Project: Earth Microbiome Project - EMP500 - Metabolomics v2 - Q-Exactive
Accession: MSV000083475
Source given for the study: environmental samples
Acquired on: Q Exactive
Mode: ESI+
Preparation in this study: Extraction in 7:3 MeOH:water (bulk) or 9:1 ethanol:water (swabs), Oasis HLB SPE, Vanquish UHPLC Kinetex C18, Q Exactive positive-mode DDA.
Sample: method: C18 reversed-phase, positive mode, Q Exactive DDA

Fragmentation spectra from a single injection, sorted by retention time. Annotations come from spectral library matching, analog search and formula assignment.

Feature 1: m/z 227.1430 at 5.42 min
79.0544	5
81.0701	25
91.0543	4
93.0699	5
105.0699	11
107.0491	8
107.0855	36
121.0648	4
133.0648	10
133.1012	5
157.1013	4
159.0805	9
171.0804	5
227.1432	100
The ion is C16H19O+. Estimated probability 1.00.
Fragment ions: 227.1432 C16H19O+ precursor; 171.0804 C12H11O+; 159.0805 C11H11O+; 157.1013 C12H13+; 133.1012 C10H13+; 133.0648 C9H9O+; 121.0648 C8H9O+; 107.0855 C8H11+; 107.0491 C7H7O+; 105.0699 C8H9+; 93.0699 C7H9+; 91.0543 C7H7+; 81.0701 C6H9+; 79.0544 C6H7+

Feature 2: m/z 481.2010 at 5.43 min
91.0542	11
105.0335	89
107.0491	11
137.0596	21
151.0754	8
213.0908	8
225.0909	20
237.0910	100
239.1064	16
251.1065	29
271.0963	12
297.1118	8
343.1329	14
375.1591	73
The ion is C31H29O5+. Estimated probability 0.92.
Fragment ions: 375.1591 C24H23O4+; 343.1329 C23H19O3+; 297.1118 C18H17O4+; 271.0963 C16H15O4+; 251.1065 C17H15O2+; 239.1064 C16H15O2+; 237.0910 C16H13O2+; 225.0909 C15H13O2+; 213.0908 C14H13O2+; 151.0754 C9H11O2+; 137.0596 C8H9O2+; 107.0491 C7H7O+; 105.0335 C7H5O+; 91.0542 C7H7+

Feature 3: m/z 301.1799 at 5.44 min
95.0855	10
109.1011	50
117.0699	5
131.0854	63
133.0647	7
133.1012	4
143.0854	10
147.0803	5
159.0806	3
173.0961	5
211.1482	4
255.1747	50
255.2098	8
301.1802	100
The ion is C19H25O3+. Likely class: Prenol lipids. Estimated probability 1.00.
Fragment ions: 301.1802 C19H25O3+ precursor; 255.1747 C18H23O+; 211.1482 C16H19+; 173.0961 C12H13O+; 159.0806 C11H11O+; 147.0803 C10H11O+; 143.0854 C11H11+; 133.1012 C10H13+; 133.0647 C9H9O+; 131.0854 C10H11+; 117.0699 C9H9+; 109.1011 C8H13+; 95.0855 C7H11+

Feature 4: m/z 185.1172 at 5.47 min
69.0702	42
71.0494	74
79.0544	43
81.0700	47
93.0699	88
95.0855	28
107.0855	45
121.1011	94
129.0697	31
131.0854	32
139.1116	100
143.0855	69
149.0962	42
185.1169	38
Ion C10H17O3+, likely [M+H]+ of C10H16O3; structure open. Estimated probability 0.74.
Fragment ions: 185.1169 C10H17O3+ precursor; 149.0962 C10H13O+; 139.1116 C9H15O+; 131.0854 C10H11+; 107.0855 C8H11+; 95.0855 C7H11+; 93.0699 C7H9+; 81.0700 C6H9+; 79.0544 C6H7+; 71.0494 C4H7O+; 69.0702 C5H9+

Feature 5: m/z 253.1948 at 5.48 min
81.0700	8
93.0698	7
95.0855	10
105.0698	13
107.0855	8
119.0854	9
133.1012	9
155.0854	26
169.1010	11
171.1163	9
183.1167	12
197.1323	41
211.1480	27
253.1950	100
The ion is C19H25+. Estimated probability 1.00.
Fragment ions: 253.1950 C19H25+ precursor; 211.1480 C16H19+; 197.1323 C15H17+; 183.1167 C14H15+; 171.1163 C13H15+; 169.1010 C13H13+; 155.0854 C12H11+; 133.1012 C10H13+; 119.0854 C9H11+; 107.0855 C8H11+; 105.0698 C8H9+; 95.0855 C7H11+; 93.0698 C7H9+; 81.0700 C6H9+

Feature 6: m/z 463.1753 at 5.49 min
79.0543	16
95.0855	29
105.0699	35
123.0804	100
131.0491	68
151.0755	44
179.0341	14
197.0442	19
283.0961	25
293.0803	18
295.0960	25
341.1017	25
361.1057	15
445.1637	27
Ion formula probably C27H27O7+. Estimated probability 0.74.
Fragment ions: 445.1637 C27H25O6+; 341.1017 C19H17O6+; 295.0960 C18H15O4+; 293.0803 C18H13O4+; 283.0961 C17H15O4+; 197.0442 C9H9O5+; 179.0341 C9H7O4+; 151.0755 C9H11O2+; 131.0491 C9H7O+; 123.0804 C8H11O+; 105.0699 C8H9+; 95.0855 C7H11+; 79.0543 C6H7+

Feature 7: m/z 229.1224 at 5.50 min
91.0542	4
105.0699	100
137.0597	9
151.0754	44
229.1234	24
The ion is C15H17O2+. Likely class: Stilbenes. Estimated probability 1.00.
Fragment ions: 229.1234 C15H17O2+ precursor; 151.0754 C9H11O2+; 137.0597 C8H9O2+; 105.0699 C8H9+

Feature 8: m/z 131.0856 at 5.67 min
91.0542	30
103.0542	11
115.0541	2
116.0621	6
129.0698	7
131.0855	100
The ion is C10H11+. Likely class: Benzene and substituted derivatives. Estimated probability 1.00.
Fragment ions: 131.0855 C10H11+ precursor; 116.0621 C9H8+•; 115.0541 C9H7+; 103.0542 C8H7+; 91.0542 C7H7+

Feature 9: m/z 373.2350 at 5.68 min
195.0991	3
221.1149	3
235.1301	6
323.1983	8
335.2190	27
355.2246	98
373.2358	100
Ion C21H34NaO4+, likely [M+Na]+ of C21H34O4; structure open. Estimated probability 0.91.
Fragment ions: 373.2358 C21H34NaO4+ precursor; 355.2246 C21H32NaO3+; 335.2190 C18H32NaO4+; 235.1301 C12H20NaO3+

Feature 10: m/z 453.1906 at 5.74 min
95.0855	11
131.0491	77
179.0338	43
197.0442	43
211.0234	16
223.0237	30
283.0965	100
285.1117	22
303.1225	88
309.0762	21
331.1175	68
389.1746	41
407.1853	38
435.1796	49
The ion is C26H29O7+. Estimated probability 0.98.
Fragment ions: 435.1796 C26H27O6+; 407.1853 C25H27O5+; 389.1746 C25H25O4+; 331.1175 C18H19O6+; 309.0762 C18H13O5+; 303.1225 C17H19O5+; 285.1117 C17H17O4+; 283.0965 C17H15O4+; 223.0237 C10H7O6+; 211.0234 C9H7O6+; 197.0442 C9H9O5+; 179.0338 C9H7O4+; 131.0491 C9H7O+; 95.0855 C7H11+

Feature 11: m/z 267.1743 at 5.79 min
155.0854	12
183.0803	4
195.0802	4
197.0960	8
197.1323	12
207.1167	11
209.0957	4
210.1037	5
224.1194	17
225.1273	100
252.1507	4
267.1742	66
The ion is C19H23O+. Estimated probability 1.00.
Fragment ions: 267.1742 C19H23O+ precursor; 225.1273 C16H17O+; 224.1194 C16H16O+•; 207.1167 C16H15+; 197.1323 C15H17+; 197.0960 C14H13O+; 183.0803 C13H11O+; 155.0854 C12H11+

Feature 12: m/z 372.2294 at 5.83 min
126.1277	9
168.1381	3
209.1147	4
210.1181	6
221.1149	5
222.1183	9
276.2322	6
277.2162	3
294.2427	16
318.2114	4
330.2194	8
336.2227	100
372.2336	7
No annotation.

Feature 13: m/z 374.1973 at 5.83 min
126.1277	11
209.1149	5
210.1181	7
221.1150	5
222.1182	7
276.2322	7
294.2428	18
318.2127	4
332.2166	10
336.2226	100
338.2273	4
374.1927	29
Unknown.

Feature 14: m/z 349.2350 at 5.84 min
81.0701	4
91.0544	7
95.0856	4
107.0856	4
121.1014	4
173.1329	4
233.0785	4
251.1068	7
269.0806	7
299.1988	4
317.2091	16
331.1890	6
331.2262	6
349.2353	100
The ion is C19H34NaO4+. Another ion of the same compound would help confirm this. Estimated probability 0.95.
Fragment ions: 349.2353 C19H34NaO4+ precursor; 317.2091 C18H30NaO3+; 173.1329 C13H17+; 107.0856 C8H11+; 95.0856 C7H11+; 91.0544 C7H7+; 81.0701 C6H9+

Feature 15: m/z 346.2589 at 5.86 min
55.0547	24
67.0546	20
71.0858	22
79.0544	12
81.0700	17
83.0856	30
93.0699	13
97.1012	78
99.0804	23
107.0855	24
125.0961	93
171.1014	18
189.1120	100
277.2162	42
The ion is C18H36NO5+. Estimated probability 0.91.
Fragment ions: 189.1120 C9H17O4+; 171.1014 C9H15O3+; 125.0961 C8H13O+; 107.0855 C8H11+; 99.0804 C6H11O+; 97.1012 C7H13+; 93.0699 C7H9+; 83.0856 C6H11+; 81.0700 C6H9+; 79.0544 C6H7+; 71.0858 C5H11+; 67.0546 C5H7+; 55.0547 C4H7+

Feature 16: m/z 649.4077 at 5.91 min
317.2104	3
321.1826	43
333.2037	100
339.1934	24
Unknown.

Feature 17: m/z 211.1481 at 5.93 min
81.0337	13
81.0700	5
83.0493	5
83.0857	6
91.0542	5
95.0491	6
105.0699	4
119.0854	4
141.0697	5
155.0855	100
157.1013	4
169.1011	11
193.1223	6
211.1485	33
The ion is C16H19+. Estimated probability 0.98.
Fragment ions: 211.1485 C16H19+ precursor; 169.1011 C13H13+; 157.1013 C12H13+; 155.0855 C12H11+; 141.0697 C11H9+; 91.0542 C7H7+; 83.0857 C6H11+; 81.0700 C6H9+

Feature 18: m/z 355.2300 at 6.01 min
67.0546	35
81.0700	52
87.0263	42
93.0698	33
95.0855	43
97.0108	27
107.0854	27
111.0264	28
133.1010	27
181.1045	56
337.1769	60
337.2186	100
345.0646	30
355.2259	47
The ion is C20H35O3S+. Estimated probability 0.90.
Fragment ions: 355.2259 C20H35O3S+ precursor; 337.2186 C20H33O2S+; 181.1045 C11H17S+; 133.1010 C10H13+; 111.0264 C6H7S+; 107.0854 C8H11+; 97.0108 C5H5S+; 95.0855 C7H11+; 93.0698 C7H9+; 87.0263 C4H7S+; 81.0700 C6H9+; 67.0546 C5H7+

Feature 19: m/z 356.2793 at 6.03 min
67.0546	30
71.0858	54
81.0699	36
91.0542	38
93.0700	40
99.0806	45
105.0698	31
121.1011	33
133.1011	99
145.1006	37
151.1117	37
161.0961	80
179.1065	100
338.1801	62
Ion formula probably C20H38NO4+. Estimated probability 0.86.
Fragment ions: 179.1065 C11H15O2+; 161.0961 C11H13O+; 151.1117 C10H15O+; 145.1006 C11H13+; 133.1011 C10H13+; 105.0698 C8H9+; 99.0806 C6H11O+; 93.0700 C7H9+; 91.0542 C7H7+; 81.0699 C6H9+; 71.0858 C5H11+; 67.0546 C5H7+

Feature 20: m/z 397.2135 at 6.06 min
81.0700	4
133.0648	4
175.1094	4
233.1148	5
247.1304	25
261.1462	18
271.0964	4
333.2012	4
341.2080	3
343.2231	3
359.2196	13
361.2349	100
No confident match or formula.

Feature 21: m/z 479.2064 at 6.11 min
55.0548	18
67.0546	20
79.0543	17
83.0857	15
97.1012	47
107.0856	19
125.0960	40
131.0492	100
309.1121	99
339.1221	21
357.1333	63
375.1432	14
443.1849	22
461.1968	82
The ion is C28H31O7+. Estimated probability 0.96.
Fragment ions: 461.1968 C28H29O6+; 443.1849 C28H27O5+; 375.1432 C20H23O7+; 357.1333 C20H21O6+; 339.1221 C20H19O5+; 309.1121 C19H17O4+; 131.0492 C9H7O+; 125.0960 C8H13O+; 107.0856 C8H11+; 97.1012 C7H13+; 83.0857 C6H11+; 79.0543 C6H7+; 67.0546 C5H7+; 55.0548 C4H7+

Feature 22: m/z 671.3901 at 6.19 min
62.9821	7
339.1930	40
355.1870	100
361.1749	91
Not annotated.

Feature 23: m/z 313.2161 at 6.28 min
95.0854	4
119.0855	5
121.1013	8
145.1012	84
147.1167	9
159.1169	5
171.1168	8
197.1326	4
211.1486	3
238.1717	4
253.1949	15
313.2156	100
The ion is C21H29O2+. Estimated probability 0.99.
Fragment ions: 313.2156 C21H29O2+ precursor; 253.1949 C19H25+; 197.1326 C15H17+; 171.1168 C13H15+; 159.1169 C12H15+; 147.1167 C11H15+; 145.1012 C11H13+; 119.0855 C9H11+; 95.0854 C7H11+

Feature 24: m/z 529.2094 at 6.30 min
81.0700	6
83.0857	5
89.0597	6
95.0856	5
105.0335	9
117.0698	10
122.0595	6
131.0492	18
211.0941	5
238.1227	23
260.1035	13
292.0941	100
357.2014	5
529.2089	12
[M+Na]+ of C32H30N2O4. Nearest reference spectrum Asperphenamate, O=C(NC(COC(=O)C(Cc1ccccc1)NC(=O)c1ccccc1)Cc1ccccc1)c1ccccc1; the fit is partial, so an isomer is as likely. Class: Organic acids and derivatives / Carboxylic acids and derivatives.
Fragment ions: 529.2089 C32H30N2NaO4+ precursor; 292.0941 C16H15NNaO3+; 260.1035 C15H16O4+•; 238.1227 C16H16NO+; 122.0595 C7H8NO+; 117.0698 C9H9+; 105.0335 C7H5O+

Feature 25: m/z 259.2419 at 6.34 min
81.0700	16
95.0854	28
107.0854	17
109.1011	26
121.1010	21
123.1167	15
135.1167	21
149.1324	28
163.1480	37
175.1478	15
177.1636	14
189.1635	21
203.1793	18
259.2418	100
The ion is C19H31+. Estimated probability 1.00.
Fragment ions: 259.2418 C19H31+ precursor; 203.1793 C15H23+; 189.1635 C14H21+; 177.1636 C13H21+; 175.1478 C13H19+; 163.1480 C12H19+; 149.1324 C11H17+; 135.1167 C10H15+; 123.1167 C9H15+; 109.1011 C8H13+; 107.0854 C8H11+; 95.0854 C7H11+; 81.0700 C6H9+

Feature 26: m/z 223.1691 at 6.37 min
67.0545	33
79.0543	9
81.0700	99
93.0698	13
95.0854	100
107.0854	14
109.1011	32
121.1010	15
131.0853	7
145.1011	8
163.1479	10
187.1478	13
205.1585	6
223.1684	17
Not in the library, but it fragments like FA 18:3 offset by -56.0626 = -C4H8. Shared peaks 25, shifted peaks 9. That gives C14H22O2 ([M+H]+). Reads as C4H8 fewer (shorter chain). The link is tentative.
Fragment ions: 223.1684 C14H23O2+ precursor; 205.1585 C14H21O+; 187.1478 C14H19+; 163.1479 C12H19+; 145.1011 C11H13+; 109.1011 C8H13+; 107.0854 C8H11+; 95.0854 C7H11+; 93.0698 C7H9+; 81.0700 C6H9+; 79.0543 C6H7+; 67.0545 C5H7+

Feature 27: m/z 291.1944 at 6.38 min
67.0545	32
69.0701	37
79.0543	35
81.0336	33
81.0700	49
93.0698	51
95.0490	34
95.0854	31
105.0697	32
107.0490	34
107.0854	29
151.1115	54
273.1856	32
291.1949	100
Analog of FA 18:3;O; mass difference -4.0313, -H4. (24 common, 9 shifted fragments) So [M+H]+ of C18H26O3. Reads as four fewer hydrogens (two more double bonds or rings). The formula is firmer than the structure.
Fragment ions: 291.1949 C18H27O3+ precursor; 273.1856 C18H25O2+; 151.1115 C10H15O+; 107.0854 C8H11+; 107.0490 C7H7O+; 105.0697 C8H9+; 95.0854 C7H11+; 95.0490 C6H7O+; 93.0698 C7H9+; 81.0700 C6H9+; 81.0336 C5H5O+; 79.0543 C6H7+; 69.0701 C5H9+; 67.0545 C5H7+

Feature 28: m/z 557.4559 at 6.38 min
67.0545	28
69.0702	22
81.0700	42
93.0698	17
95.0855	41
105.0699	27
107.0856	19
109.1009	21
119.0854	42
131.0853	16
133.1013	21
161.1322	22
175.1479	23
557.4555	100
The ion is C36H61O4+. Likely class: Fatty Acyls. Estimated probability 1.00.
Fragment ions: 557.4555 C36H61O4+ precursor; 175.1479 C13H19+; 161.1322 C12H17+; 133.1013 C10H13+; 131.0853 C10H11+; 119.0854 C9H11+; 109.1009 C8H13+; 107.0856 C8H11+; 105.0699 C8H9+; 95.0855 C7H11+; 93.0698 C7H9+; 81.0700 C6H9+; 69.0702 C5H9+; 67.0545 C5H7+

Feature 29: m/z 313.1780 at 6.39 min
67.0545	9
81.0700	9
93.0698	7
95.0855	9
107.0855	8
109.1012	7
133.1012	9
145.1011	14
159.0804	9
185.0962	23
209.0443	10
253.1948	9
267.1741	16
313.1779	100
The ion is C18H26NaO3+. Another ion of the same compound would help confirm this. Estimated probability 0.97.
Fragment ions: 313.1779 C18H26NaO3+ precursor; 185.0962 C13H13O+; 159.0804 C11H11O+; 145.1011 C11H13+; 133.1012 C10H13+; 109.1012 C8H13+; 107.0855 C8H11+; 95.0855 C7H11+; 93.0698 C7H9+; 81.0700 C6H9+; 67.0545 C5H7+

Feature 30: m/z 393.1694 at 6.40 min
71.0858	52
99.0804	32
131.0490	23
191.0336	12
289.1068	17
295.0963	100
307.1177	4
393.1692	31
Ion formula probably C24H25O5+. Estimated probability 0.65.
Fragment ions: 393.1692 C24H25O5+ precursor; 295.0963 C18H15O4+; 289.1068 C16H17O5+; 191.0336 C10H7O4+; 131.0490 C9H7O+; 99.0804 C6H11O+; 71.0858 C5H11+

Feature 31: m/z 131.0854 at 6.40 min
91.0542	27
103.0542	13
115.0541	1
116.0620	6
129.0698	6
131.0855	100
The ion is C10H11+. Likely class: Benzene and substituted derivatives. Estimated probability 1.00.
Fragment ions: 131.0855 C10H11+ precursor; 116.0620 C9H8+•; 115.0541 C9H7+; 103.0542 C8H7+; 91.0542 C7H7+

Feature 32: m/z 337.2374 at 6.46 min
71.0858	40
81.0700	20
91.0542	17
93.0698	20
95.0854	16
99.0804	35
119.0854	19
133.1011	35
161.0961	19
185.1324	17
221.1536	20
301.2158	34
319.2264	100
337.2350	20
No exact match. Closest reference: FA 18:2;O3 ([M+H-2H2O]+ 293.2111), shifted by +44.0262 (+C2H4O). 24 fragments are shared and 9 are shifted. That gives C20H33O4+. The link is tentative.
Fragment ions: 337.2350 C20H33O4+ precursor; 319.2264 C20H31O3+; 301.2158 C20H29O2+; 161.0961 C11H13O+; 133.1011 C10H13+; 119.0854 C9H11+; 99.0804 C6H11O+; 95.0854 C7H11+; 93.0698 C7H9+; 91.0542 C7H7+; 81.0700 C6H9+

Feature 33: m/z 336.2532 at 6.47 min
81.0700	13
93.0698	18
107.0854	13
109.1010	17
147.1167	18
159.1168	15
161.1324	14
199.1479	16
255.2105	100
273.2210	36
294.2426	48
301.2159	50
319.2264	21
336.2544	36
The ion is C20H34NO3+. Estimated probability 1.00.
Fragment ions: 336.2544 C20H34NO3+ precursor; 319.2264 C20H31O3+; 301.2159 C20H29O2+; 294.2426 C18H32NO2+; 273.2210 C19H29O+; 255.2105 C19H27+; 161.1324 C12H17+; 159.1168 C12H15+; 147.1167 C11H15+; 109.1010 C8H13+; 107.0854 C8H11+; 93.0698 C7H9+; 81.0700 C6H9+
